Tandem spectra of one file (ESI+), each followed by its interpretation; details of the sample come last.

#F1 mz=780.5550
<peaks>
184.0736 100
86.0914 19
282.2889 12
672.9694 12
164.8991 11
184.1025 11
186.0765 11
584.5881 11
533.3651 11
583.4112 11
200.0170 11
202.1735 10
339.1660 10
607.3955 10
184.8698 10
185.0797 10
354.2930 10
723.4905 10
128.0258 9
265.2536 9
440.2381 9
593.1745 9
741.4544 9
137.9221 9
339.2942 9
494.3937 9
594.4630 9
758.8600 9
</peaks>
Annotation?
Lipid: PC 36:5 (C44H78NO8P, [M+H]+). Only the total of carbons and double bonds is known. Observed at 9.4 min.
Peaks: 723.4905 = C41H72O8P+ loss of C3H7N | 594.4630 = C35H65NO4P+ | 583.4112 = C33H60O6P+ | 494.3937 = C26H57NO5P+ | 440.2381 = C19H39NO8P+ | 265.2536 = C18H33O+ | 186.0765 = C8H12NO4+ | 184.0736 = C5H15NO4P+

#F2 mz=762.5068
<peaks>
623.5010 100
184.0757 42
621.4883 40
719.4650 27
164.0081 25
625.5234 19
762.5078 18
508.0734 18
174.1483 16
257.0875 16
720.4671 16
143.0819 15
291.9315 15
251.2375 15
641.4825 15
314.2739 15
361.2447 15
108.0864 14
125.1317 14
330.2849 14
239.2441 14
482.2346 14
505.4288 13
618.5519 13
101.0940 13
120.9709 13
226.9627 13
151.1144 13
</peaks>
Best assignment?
Ion formula C41H74NNaO8P+; adduct and structure open. Class: Glycerophospholipids. Another ion of the same compound would help confirm this. Confidence 0.91. Observed at 10.1 min.
Peaks: 762.5078 = C41H74NNaO8P+ (precursor) | 719.4650 = C39H69NaO8P+ loss of C2H5N | 505.4288 = C32H57O4+ | 251.2375 = C17H31O+ | 184.0757 = C12H10NO+ | 174.1483 = C9H20NO2+ | 164.0081 = C2H8NNaO4P+ | 125.1317 = C9H17+

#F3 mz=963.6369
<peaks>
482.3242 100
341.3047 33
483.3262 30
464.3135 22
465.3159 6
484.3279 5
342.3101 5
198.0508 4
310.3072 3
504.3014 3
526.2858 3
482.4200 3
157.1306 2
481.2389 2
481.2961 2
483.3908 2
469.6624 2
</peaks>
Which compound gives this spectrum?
Ion formula C46H97N2O14P2+; adduct and structure open. Confidence 0.95. Observed at 7.4 min.
Peaks: 341.3047 = C21H41O3+

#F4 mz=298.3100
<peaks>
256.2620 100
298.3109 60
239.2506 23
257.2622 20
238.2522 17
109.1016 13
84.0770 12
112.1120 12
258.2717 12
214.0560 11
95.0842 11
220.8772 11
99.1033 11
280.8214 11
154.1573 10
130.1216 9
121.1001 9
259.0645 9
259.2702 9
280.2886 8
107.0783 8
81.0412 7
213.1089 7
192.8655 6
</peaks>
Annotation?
Ion formula C19H40NO+; adduct and structure open. Confidence 0.92. Observed at 9.3 min.
Peaks: 298.3109 = C19H40NO+ (precursor) | 256.2620 = C16H34NO+ loss of C3H6 | 238.2522 = C16H32N+ loss of C3H8O | 130.1216 = C7H16NO+ | 121.1001 = C9H13+ | 112.1120 = C7H14N+ | 109.1016 = C8H13+ | 95.0842 = C7H11+
Chance of each structure for C19H39NO [M+H]+: 17% Hexadecanoic acid propylamide, CCCCCCCCCCCCCCCC(=O)NCCC | 83% something else

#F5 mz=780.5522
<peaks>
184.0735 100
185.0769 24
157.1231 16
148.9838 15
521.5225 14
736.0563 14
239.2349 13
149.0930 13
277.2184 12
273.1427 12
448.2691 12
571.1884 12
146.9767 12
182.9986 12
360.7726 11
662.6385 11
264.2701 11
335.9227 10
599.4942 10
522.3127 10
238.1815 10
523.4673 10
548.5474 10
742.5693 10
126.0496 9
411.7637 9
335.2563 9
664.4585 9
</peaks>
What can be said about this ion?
Ion formula C42H80NNaO8P+; adduct and structure open. Another ion of the same compound would help confirm this. Confidence 0.92. Observed at 8.8 min.
Peaks: 522.3127 = C23H50NNaO8P+ | 277.2184 = C18H29O2+ | 264.2701 = C18H34N+ | 238.1815 = C14H24NO2+ | 157.1231 = C9H17O2+ | 149.0930 = C8H14NaO+

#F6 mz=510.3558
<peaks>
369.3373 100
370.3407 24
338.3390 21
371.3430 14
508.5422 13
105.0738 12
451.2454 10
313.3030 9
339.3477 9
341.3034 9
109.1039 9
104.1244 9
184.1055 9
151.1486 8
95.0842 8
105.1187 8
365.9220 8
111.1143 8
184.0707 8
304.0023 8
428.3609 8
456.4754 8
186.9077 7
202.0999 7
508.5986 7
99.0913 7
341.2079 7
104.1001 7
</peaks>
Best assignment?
Ion formula C25H53NO7P+; adduct and structure open. Class: Glycerophospholipids. Confidence 0.98. Observed at 8.1 min.
Peaks: 369.3373 = C23H45O3+ | 341.3034 = C21H41O3+ | 341.2079 = C15H34O6P+ | 338.3390 = C22H44NO+ | 151.1486 = C11H19+ | 95.0842 = C7H11+

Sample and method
Instrument: maXis
Study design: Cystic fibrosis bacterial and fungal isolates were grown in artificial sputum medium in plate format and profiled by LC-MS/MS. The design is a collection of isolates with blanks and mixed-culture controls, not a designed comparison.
Sample: run type: blank
Project: CF Strains ASM Media
